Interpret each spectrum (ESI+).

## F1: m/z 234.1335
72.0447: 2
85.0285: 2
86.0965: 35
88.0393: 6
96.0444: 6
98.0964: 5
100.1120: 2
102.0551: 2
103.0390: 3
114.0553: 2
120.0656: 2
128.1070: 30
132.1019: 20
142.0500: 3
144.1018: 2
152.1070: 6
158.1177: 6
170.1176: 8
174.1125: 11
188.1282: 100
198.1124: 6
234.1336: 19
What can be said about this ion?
C10H20NO5+; most likely C10H19NO5 as [M+H]+. No structure assigned. Likely class: Carboxylic acids and derivatives. Observed at 2.1 min.
Peak formulas, by exact mass: 234.1336 precursor | 198.1124 C10H16NO3+ | 188.1282 C9H18NO3+ | 174.1125 C8H16NO3+ | 170.1176 C9H16NO2+ | 158.1177 C8H16NO2+ | 152.1070 C9H14NO+ | 132.1019 C6H14NO2+ | 128.1070 C7H14NO+ | 98.0964 C6H12N+ | 96.0444 C5H6NO+ | 88.0393 C3H6NO2+ | 86.0965 C5H12N+
Structure candidates for C10H19NO5 [M+H]+, most likely first: CC(C)CC(NCC(O)CC(=O)O)C(=O)O (in silico) (0.16) | CC(C)CC(NCCC(O)C(=O)O)C(=O)O (0.11) | something else (0.73)

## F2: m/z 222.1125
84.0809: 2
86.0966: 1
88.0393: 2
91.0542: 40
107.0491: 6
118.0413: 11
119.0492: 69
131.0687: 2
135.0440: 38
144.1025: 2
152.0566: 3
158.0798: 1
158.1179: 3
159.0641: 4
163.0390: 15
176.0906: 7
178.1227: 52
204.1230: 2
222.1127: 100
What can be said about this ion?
The ion is C12H16NO3+. Observed at 1.9 min.
Peak formulas, by exact mass: 222.1127 precursor | 178.1227 C11H16NO+ | 163.0390 C9H7O3+ | 135.0440 C8H7O2+ | 119.0492 C8H7O+ | 118.0413 C8H6O+• | 107.0491 C7H7O+ | 91.0542 C7H7+

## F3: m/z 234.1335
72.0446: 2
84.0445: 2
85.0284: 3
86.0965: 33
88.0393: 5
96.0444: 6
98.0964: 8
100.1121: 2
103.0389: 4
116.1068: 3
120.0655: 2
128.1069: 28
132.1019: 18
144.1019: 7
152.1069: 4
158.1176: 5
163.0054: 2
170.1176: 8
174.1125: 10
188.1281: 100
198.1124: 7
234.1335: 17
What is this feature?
C10H20NO5+; most likely C10H19NO5 as [M+H]+. No structure assigned. Likely class: Carboxylic acids and derivatives. Observed at 1.9 min.
Peak formulas, by exact mass: 234.1335 precursor | 198.1124 C10H16NO3+ | 188.1281 C9H18NO3+ | 174.1125 C8H16NO3+ | 170.1176 C9H16NO2+ | 158.1176 C8H16NO2+ | 152.1069 C9H14NO+ | 144.1019 C7H14NO2+ | 132.1019 C6H14NO2+ | 128.1069 C7H14NO+ | 98.0964 C6H12N+ | 96.0444 C5H6NO+ | 88.0393 C3H6NO2+ | 86.0965 C5H12N+
Structure candidates for C10H19NO5 [M+H]+, most likely first: CC(C)CC(NCC(O)CC(=O)O)C(=O)O (in silico) (0.16) | CC(C)CC(NCCC(O)C(=O)O)C(=O)O (0.11) | something else (0.73)

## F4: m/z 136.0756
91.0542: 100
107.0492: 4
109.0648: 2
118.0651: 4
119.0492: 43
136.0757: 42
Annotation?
The ion is C8H10NO+. May be an in-source fragment. Observed at 1.9 min.
Peak formulas, by exact mass: 136.0757 precursor | 119.0492 C8H7O+ | 118.0651 C8H8N+ | 91.0542 C7H7+

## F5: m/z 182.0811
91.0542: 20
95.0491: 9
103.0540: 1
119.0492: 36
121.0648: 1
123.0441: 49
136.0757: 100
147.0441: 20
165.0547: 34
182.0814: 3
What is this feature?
[M+H]+, C9H11NO3, NC(Cc1ccc(O)cc1)C(=O)O, Tyrosine [level 2]. Compound class: Organic acids and derivatives / Carboxylic acids and derivatives. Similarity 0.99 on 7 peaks. Observed at 2.0 min.
Peak formulas, by exact mass: 182.0814 precursor | 165.0547 C9H9O3+ | 147.0441 C9H7O2+ | 136.0757 C8H10NO+ | 123.0441 C7H7O2+ | 119.0492 C8H7O+ | 95.0491 C6H7O+ | 91.0542 C7H7+

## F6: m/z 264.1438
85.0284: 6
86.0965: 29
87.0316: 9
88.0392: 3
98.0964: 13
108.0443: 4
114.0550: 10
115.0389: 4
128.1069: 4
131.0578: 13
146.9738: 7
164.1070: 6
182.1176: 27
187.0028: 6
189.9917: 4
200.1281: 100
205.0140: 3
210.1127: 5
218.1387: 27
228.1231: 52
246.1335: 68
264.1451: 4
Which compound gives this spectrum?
Level 3: related to the [M+H]+ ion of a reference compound, CC(C)CC(NC(C=O)C(O)C(O)C(O)CO)C(=O)O, with -CH2O (-30.0106 Da). Likely C11H21NO6, observed as [M+H]+. Treat the relationship as a lead only. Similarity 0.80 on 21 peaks. Observed at 2.1 min.
Peak formulas, by exact mass: 264.1451 precursor | 246.1335 C11H20NO5+ | 228.1231 C11H18NO4+ | 218.1387 C10H20NO4+ | 210.1127 C11H16NO3+ | 200.1281 C10H18NO3+ | 182.1176 C10H16NO2+ | 164.1070 C10H14NO+ | 128.1069 C7H14NO+ | 114.0550 C5H8NO2+ | 98.0964 C6H12N+ | 88.0392 C3H6NO2+ | 86.0965 C5H12N+ | 85.0284 C4H5O2+

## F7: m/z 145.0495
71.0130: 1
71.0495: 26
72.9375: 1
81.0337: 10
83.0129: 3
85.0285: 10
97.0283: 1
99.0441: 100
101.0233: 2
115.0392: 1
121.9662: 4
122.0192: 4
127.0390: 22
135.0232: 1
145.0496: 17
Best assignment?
The ion is C6H9O4+. Observed at 2.0 min.
Peak formulas, by exact mass: 145.0496 precursor | 127.0390 C6H7O3+ | 99.0441 C5H7O2+ | 85.0285 C4H5O2+ | 81.0337 C5H5O+ | 71.0495 C4H7O+

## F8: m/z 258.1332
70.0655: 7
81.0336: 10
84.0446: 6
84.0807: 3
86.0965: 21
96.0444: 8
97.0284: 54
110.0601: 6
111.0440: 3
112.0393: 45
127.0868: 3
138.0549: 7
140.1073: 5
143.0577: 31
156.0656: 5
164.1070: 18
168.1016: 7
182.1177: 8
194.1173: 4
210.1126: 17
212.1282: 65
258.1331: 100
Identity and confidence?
The ion is C12H20NO5+. Likely class: Carboxylic acids and derivatives. Observed at 2.1 min.
Peak formulas, by exact mass: 258.1331 precursor | 212.1282 C11H18NO3+ | 210.1126 C11H16NO3+ | 194.1173 C11H16NO2+ | 182.1177 C10H16NO2+ | 168.1016 C9H14NO2+ | 164.1070 C10H14NO+ | 156.0656 C7H10NO3+ | 140.1073 C8H14NO+ | 138.0549 C7H8NO2+ | 112.0393 C5H6NO2+ | 111.0440 C6H7O2+ | 110.0601 C6H8NO+ | 97.0284 C5H5O2+ | 96.0444 C5H6NO+ | 86.0965 C5H12N+ | 84.0807 C5H10N+ | 84.0446 C4H6NO+ | 81.0336 C5H5O+ | 70.0655 C4H8N+

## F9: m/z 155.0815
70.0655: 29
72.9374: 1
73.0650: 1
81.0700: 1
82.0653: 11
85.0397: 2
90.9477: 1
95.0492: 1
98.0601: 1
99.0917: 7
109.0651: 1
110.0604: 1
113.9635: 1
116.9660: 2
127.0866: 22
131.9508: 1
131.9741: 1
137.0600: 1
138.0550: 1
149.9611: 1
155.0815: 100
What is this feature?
Cyclo-prolylglycine, O=C1NCC(=O)N2CCCC12 or a close isomer (C7H10N2O2, [M+H]+). Likely class: Carboxylic acids and derivatives. Observed at 2.0 min.
Peak formulas, by exact mass: 155.0815 precursor | 127.0866 C6H11N2O+ | 99.0917 C5H11N2+ | 98.0601 C5H8NO+ | 85.0397 C3H5N2O+ | 82.0653 C5H8N+ | 70.0655 C4H8N+
Structure candidates for C7H10N2O2 [M+H]+, most likely first: Cyclo-prolylglycine, O=C1NCC(=O)N2CCCC12 (0.91) | something else (0.09)

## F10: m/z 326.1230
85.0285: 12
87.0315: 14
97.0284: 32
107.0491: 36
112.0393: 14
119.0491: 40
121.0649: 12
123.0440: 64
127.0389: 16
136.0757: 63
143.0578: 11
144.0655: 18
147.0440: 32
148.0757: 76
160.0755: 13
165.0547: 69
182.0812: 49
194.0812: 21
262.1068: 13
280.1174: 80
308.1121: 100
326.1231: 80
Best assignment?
The ion is C15H20NO7+. Likely class: Carboxylic acids and derivatives. Observed at 2.1 min.
Peak formulas, by exact mass: 326.1231 precursor | 308.1121 C15H18NO6+ | 280.1174 C14H18NO5+ | 262.1068 C14H16NO4+ | 194.0812 C10H12NO3+ | 182.0812 C9H12NO3+ | 165.0547 C9H9O3+ | 160.0755 C10H10NO+ | 148.0757 C9H10NO+ | 147.0440 C9H7O2+ | 144.0655 C6H10NO3+ | 136.0757 C8H10NO+ | 127.0389 C6H7O3+ | 123.0440 C7H7O2+ | 121.0649 C8H9O+ | 119.0491 C8H7O+ | 112.0393 C5H6NO2+ | 107.0491 C7H7O+ | 97.0284 C5H5O2+ | 85.0285 C4H5O2+

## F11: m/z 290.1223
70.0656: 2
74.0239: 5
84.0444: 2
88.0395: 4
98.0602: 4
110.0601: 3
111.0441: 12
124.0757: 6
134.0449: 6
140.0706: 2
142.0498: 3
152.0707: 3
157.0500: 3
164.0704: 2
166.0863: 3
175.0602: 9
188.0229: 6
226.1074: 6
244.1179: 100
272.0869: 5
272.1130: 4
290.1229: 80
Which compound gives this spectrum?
Formula C12H19NO7 ([M+H]+), rings plus double bonds: 4. No structure assigned. Observed at 2.0 min.
Peak formulas, by exact mass: 290.1229 precursor | 272.1130 C12H18NO6+ | 244.1179 C11H18NO5+ | 226.1074 C11H16NO4+ | 175.0602 C7H11O5+ | 134.0449 C4H8NO4+ | 124.0757 C7H10NO+ | 111.0441 C6H7O2+ | 74.0239 C2H4NO2+

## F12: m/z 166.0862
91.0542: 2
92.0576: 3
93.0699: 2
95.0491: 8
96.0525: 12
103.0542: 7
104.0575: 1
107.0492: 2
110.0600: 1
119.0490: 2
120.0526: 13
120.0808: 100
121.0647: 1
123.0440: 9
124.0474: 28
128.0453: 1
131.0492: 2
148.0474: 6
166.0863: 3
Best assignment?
C9H12NO2+; most likely C9H11NO2 as [M+H]+. No structure assigned. Observed at 2.0 min.
Peak formulas, by exact mass: 166.0863 precursor | 123.0440 C7H7O2+ | 120.0808 C8H10N+ | 103.0542 C8H7+ | 95.0491 C6H7O+
Structure candidates for C9H11NO2 [M+H]+, most likely first: Phenylalanine, NC(Cc1ccccc1)C(=O)O (0.31) | something else (0.69)

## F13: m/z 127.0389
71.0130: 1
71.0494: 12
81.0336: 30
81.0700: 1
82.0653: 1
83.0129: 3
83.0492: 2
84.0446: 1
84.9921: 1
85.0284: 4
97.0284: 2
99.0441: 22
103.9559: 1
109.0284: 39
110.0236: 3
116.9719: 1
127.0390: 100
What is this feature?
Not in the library, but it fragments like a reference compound (Cc1cc(O)c(C)o1) offset by +13.9793 = +O -H2. Ion C6H7O3+, neutral C6H6O3. Likely change: CH2 oxidized to a carbonyl. The formula is firmer than the structure. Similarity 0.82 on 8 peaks. Observed at 2.2 min.
Peak formulas, by exact mass: 127.0390 precursor | 109.0284 C6H5O2+ | 99.0441 C5H7O2+ | 85.0284 C4H5O2+ | 84.9921 C3HO3+ | 83.0129 C4H3O2+ | 81.0336 C5H5O+ | 71.0494 C4H7O+ | 71.0130 C3H3O2+

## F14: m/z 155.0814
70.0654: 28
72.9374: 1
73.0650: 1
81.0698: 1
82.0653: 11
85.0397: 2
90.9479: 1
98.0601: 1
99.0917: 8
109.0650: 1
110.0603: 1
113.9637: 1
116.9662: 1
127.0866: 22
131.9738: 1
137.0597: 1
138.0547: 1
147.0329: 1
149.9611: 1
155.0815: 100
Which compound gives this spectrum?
Cyclo-prolylglycine, O=C1NCC(=O)N2CCCC12 or a close isomer (C7H10N2O2, [M+H]+). Likely class: Carboxylic acids and derivatives. Observed at 2.1 min.
Peak formulas, by exact mass: 155.0815 precursor | 127.0866 C6H11N2O+ | 99.0917 C5H11N2+ | 98.0601 C5H8NO+ | 85.0397 C3H5N2O+ | 82.0653 C5H8N+ | 70.0654 C4H8N+
Structure candidates for C7H10N2O2 [M+H]+, most likely first: Cyclo-prolylglycine, O=C1NCC(=O)N2CCCC12 (0.91) | something else (0.09)

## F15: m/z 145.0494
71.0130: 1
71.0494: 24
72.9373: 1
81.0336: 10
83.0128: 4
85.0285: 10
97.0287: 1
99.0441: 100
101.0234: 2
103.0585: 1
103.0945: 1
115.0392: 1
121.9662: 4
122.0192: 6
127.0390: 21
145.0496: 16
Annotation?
The ion is C6H9O4+. Observed at 2.2 min.
Peak formulas, by exact mass: 145.0496 precursor | 127.0390 C6H7O3+ | 99.0441 C5H7O2+ | 85.0285 C4H5O2+ | 81.0336 C5H5O+ | 71.0494 C4H7O+

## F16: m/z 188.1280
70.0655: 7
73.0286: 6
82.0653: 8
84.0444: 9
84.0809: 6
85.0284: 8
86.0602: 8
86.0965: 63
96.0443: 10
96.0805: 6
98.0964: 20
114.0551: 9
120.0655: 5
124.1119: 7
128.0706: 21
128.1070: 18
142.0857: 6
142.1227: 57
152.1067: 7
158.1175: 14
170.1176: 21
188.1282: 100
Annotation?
The ion is C9H18NO3+. May be an in-source fragment. Observed at 2.1 min.
Peak formulas, by exact mass: 188.1282 precursor | 170.1176 C9H16NO2+ | 158.1175 C8H16NO2+ | 152.1067 C9H14NO+ | 142.1227 C8H16NO+ | 142.0857 C7H12NO2+ | 128.1070 C7H14NO+ | 128.0706 C6H10NO2+ | 124.1119 C8H14N+ | 120.0655 C4H10NO3+ | 114.0551 C5H8NO2+ | 98.0964 C6H12N+ | 96.0805 C6H10N+ | 96.0443 C5H6NO+ | 86.0965 C5H12N+ | 86.0602 C4H8NO+ | 85.0284 C4H5O2+ | 84.0809 C5H10N+ | 84.0444 C4H6NO+ | 82.0653 C5H8N+ | 73.0286 C3H5O2+ | 70.0655 C4H8N+

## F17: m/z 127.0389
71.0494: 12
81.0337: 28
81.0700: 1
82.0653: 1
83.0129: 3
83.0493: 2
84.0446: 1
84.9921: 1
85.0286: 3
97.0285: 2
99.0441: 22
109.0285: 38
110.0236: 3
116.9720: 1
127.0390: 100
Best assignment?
The ion is C6H7O3+. Observed at 2.0 min.
Peak formulas, by exact mass: 127.0390 precursor | 109.0285 C6H5O2+ | 99.0441 C5H7O2+ | 97.0285 C5H5O2+ | 85.0286 C4H5O2+ | 83.0493 C5H7O+ | 83.0129 C4H3O2+ | 81.0337 C5H5O+ | 71.0494 C4H7O+

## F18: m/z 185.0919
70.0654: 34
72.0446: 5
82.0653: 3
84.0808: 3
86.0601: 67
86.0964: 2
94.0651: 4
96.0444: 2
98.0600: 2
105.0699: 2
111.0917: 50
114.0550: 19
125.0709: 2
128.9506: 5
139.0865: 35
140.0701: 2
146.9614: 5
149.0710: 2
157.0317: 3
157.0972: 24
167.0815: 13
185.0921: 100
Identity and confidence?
The ion is C8H13N2O3+. Likely class: Carboxylic acids and derivatives. Observed at 2.2 min.
Peak formulas, by exact mass: 185.0921 precursor | 167.0815 C8H11N2O2+ | 157.0972 C7H13N2O2+ | 139.0865 C7H11N2O+ | 114.0550 C5H8NO2+ | 111.0917 C6H11N2+ | 94.0651 C6H8N+ | 86.0601 C4H8NO+ | 84.0808 C5H10N+ | 82.0653 C5H8N+ | 72.0446 C3H6NO+ | 70.0654 C4H8N+
Structure candidates for C8H12N2O3 [M+H]+, most likely first: S,R,R-cyclo(Ala, OHPro), CC1N=C(O)C2CC(O)CN2C1=O (0.19) | O=C1NC(CO)C(=O)N2CCCC12 (0.04) | something else (0.77)

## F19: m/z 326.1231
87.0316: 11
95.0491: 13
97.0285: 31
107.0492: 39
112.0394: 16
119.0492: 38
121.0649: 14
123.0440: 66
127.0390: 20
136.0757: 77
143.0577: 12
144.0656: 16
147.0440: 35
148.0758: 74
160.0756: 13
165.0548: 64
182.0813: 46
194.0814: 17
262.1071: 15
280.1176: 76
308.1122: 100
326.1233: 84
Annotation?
The ion is C15H20NO7+. Likely class: Carboxylic acids and derivatives. Observed at 2.0 min.
Peak formulas, by exact mass: 326.1233 precursor | 308.1122 C15H18NO6+ | 280.1176 C14H18NO5+ | 262.1071 C14H16NO4+ | 194.0814 C10H12NO3+ | 182.0813 C9H12NO3+ | 165.0548 C9H9O3+ | 160.0756 C10H10NO+ | 148.0758 C9H10NO+ | 147.0440 C9H7O2+ | 144.0656 C6H10NO3+ | 136.0757 C8H10NO+ | 127.0390 C6H7O3+ | 123.0440 C7H7O2+ | 121.0649 C8H9O+ | 119.0492 C8H7O+ | 112.0394 C5H6NO2+ | 107.0492 C7H7O+ | 97.0285 C5H5O2+ | 95.0491 C6H7O+

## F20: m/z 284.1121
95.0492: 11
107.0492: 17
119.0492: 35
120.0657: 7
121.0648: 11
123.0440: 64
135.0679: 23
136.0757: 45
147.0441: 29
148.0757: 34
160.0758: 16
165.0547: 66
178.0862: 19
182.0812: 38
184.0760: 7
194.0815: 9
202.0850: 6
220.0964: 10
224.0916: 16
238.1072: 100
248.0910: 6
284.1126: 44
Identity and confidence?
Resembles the [M+H]+ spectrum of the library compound (O=C(O)C(Cc1ccc(O)cc1)NCC(O)C(O)CO, m/z 286.1285); the precursor differs by -H2. Likely C13H17NO6, observed as [M+H]+. The formula is firmer than the structure. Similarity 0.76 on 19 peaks. Observed at 2.0 min.
Peak formulas, by exact mass: 284.1126 precursor | 248.0910 C13H14NO4+ | 238.1072 C12H16NO4+ | 220.0964 C12H14NO3+ | 194.0815 C10H12NO3+ | 184.0760 C12H10NO+ | 182.0812 C9H12NO3+ | 165.0547 C9H9O3+ | 160.0758 C10H10NO+ | 148.0757 C9H10NO+ | 147.0441 C9H7O2+ | 136.0757 C8H10NO+ | 135.0679 C8H9NO+• | 123.0440 C7H7O2+ | 121.0648 C8H9O+ | 120.0657 C4H10NO3+ | 119.0492 C8H7O+ | 107.0492 C7H7O+ | 95.0492 C6H7O+

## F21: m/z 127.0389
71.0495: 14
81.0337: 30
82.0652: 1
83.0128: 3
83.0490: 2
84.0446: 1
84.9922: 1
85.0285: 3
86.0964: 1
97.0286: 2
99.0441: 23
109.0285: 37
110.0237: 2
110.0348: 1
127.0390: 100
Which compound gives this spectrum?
The ion is C6H7O3+. Observed at 1.9 min.
Peak formulas, by exact mass: 127.0390 precursor | 109.0285 C6H5O2+ | 99.0441 C5H7O2+ | 97.0286 C5H5O2+ | 85.0285 C4H5O2+ | 83.0490 C5H7O+ | 83.0128 C4H3O2+ | 81.0337 C5H5O+ | 71.0495 C4H7O+

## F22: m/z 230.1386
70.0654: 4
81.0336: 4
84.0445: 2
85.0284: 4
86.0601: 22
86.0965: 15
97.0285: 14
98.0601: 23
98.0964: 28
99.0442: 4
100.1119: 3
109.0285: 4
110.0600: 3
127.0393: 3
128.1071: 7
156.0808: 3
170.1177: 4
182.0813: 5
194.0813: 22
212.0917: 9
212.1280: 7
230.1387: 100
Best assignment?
The ion is C11H20NO4+. Observed at 2.1 min.
Peak formulas, by exact mass: 230.1387 precursor | 212.1280 C11H18NO3+ | 182.0813 C9H12NO3+ | 170.1177 C9H16NO2+ | 128.1071 C7H14NO+ | 127.0393 C6H7O3+ | 110.0600 C6H8NO+ | 109.0285 C6H5O2+ | 100.1119 C6H14N+ | 99.0442 C5H7O2+ | 98.0964 C6H12N+ | 98.0601 C5H8NO+ | 97.0285 C5H5O2+ | 86.0965 C5H12N+ | 86.0601 C4H8NO+ | 85.0284 C4H5O2+ | 84.0445 C4H6NO+ | 81.0336 C5H5O+ | 70.0654 C4H8N+

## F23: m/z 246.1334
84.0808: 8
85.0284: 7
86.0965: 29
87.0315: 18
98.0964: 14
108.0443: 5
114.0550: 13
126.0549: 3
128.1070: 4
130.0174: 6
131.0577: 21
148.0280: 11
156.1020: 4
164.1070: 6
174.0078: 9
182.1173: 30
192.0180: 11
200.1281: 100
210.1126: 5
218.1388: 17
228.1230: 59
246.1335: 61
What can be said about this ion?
The ion is C11H20NO5+. Likely class: Carboxylic acids and derivatives. Observed at 2.1 min.
Peak formulas, by exact mass: 246.1335 precursor | 228.1230 C11H18NO4+ | 218.1388 C10H20NO4+ | 210.1126 C11H16NO3+ | 200.1281 C10H18NO3+ | 182.1173 C10H16NO2+ | 164.1070 C10H14NO+ | 114.0550 C5H8NO2+ | 108.0443 C6H6NO+ | 98.0964 C6H12N+ | 86.0965 C5H12N+ | 85.0284 C4H5O2+ | 84.0808 C5H10N+

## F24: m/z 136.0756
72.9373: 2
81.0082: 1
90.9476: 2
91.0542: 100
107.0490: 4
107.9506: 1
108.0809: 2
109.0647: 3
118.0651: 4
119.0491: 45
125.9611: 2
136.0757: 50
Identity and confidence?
The ion is C8H10NO+. May be an in-source fragment. Observed at 2.1 min.
Peak formulas, by exact mass: 136.0757 precursor | 119.0491 C8H7O+ | 118.0651 C8H8N+ | 107.0490 C7H7O+ | 91.0542 C7H7+

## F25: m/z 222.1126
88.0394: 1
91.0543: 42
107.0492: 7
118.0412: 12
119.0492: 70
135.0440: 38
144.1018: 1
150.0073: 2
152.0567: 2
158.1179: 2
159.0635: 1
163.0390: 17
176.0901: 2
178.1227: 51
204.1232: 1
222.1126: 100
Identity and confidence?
The ion is C12H16NO3+. Observed at 2.1 min.
Peak formulas, by exact mass: 222.1126 precursor | 178.1227 C11H16NO+ | 163.0390 C9H7O3+ | 135.0440 C8H7O2+ | 119.0492 C8H7O+ | 118.0412 C8H6O+• | 107.0492 C7H7O+ | 91.0543 C7H7+

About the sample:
Source: Penicillium
Acquired on: Q Exactive
Preparation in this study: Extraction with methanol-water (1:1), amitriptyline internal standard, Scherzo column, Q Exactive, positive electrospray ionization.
Material: fungal Filtrate
Extract: methanol-water (1:1)
Method: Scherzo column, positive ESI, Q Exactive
Data set: Tomato Endophyte Positive Mode
